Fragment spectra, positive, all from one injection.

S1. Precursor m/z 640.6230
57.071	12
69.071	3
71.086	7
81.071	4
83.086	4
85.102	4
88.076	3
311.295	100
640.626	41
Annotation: Level 4: C40H82NO4+. tR 5.3 min.
Peaks: 640.626 = C40H82NO4+ precursor | 311.295 = C20H39O2+ | 83.086 = C6H11+ | 81.071 = C6H9+ | 71.086 = C5H11+ | 57.071 = C4H9+

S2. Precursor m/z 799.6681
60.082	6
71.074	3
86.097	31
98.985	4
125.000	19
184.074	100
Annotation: The ion is C46H92N2O6P+. (p = 1.00). tR 5.6 min.
Peaks: 184.074 = C5H15NO4P+ | 125.000 = C2H6O4P+ | 86.097 = C5H12N+ | 60.082 = C3H10N+

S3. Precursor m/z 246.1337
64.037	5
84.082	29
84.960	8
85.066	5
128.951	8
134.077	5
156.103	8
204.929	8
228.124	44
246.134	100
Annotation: The ion is C11H20NO5+. (p = 0.98). tR 7.3 min.
Peaks: 246.134 = C11H20NO5+ precursor | 228.124 = C11H18NO4+ (H2O lost) | 156.103 = C8H14NO2+ (C3H6O3 lost) | 85.066 = C5H9O+ (C6H11NO4 lost) | 84.082 = C5H10N+ (C6H10O5 lost)

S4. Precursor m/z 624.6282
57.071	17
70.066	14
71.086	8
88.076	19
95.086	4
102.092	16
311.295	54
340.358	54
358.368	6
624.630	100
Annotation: The ion is C40H82NO3+. Class: Fatty Acyls. (p = 0.99). tR 5.4 min.
Structure candidates for C40H81NO3 [M+H]+, most likely first: 2-[2-hydroxyethyl(octadecyl)amino]ethyl octadecanoate, CCCCCCCCCCCCCCCCCCN(CCO)CCOC(=O)CCCCCCCCCCCCCCCCC, p=0.48 | other, p=0.52
Peaks: 624.630 = C40H82NO3+ precursor | 340.358 = C22H46NO+ | 311.295 = C20H39O2+ | 102.092 = C5H12NO+ | 95.086 = C7H11+ | 88.076 = C4H10NO+ | 71.086 = C5H11+ | 70.066 = C4H8N+ | 57.071 = C4H9+

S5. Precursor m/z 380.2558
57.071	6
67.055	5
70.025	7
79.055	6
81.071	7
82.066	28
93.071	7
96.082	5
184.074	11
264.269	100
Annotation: [M+H]+ of C18H38NO5P. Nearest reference: SPBP 18:1;O2; the fit is partial. Belongs to sphingoid base phosphate. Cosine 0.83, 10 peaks. tR 5.7 min.
Peaks: 96.082 = C6H10N+ | 93.071 = C7H9+ | 82.066 = C5H8N+ | 81.071 = C6H9+ | 79.055 = C6H7+ | 67.055 = C5H7+

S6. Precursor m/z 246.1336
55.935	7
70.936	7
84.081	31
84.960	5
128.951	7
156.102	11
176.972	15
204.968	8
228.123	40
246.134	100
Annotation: The ion is C11H20NO5+. (p = 0.91). tR 6.7 min.
Peaks: 246.134 = C11H20NO5+ precursor | 228.123 = C11H18NO4+ (H2O lost) | 156.102 = C8H14NO2+ (C3H6O3 lost) | 84.081 = C5H10N+ (C6H10O5 lost)

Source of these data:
Sample origin: Mus musculus
MS platform: Q Exactive Plus
This injection: method: C8 reverse phase, positive polarity, ddMS2, Q Exactive Plus; treatment: uninfected control; health: healthy; latitude and longitude as deposited: 35.19 N, 97.44 W; extract: methanol-water then dichloromethane-methanol; material: plasma
Project: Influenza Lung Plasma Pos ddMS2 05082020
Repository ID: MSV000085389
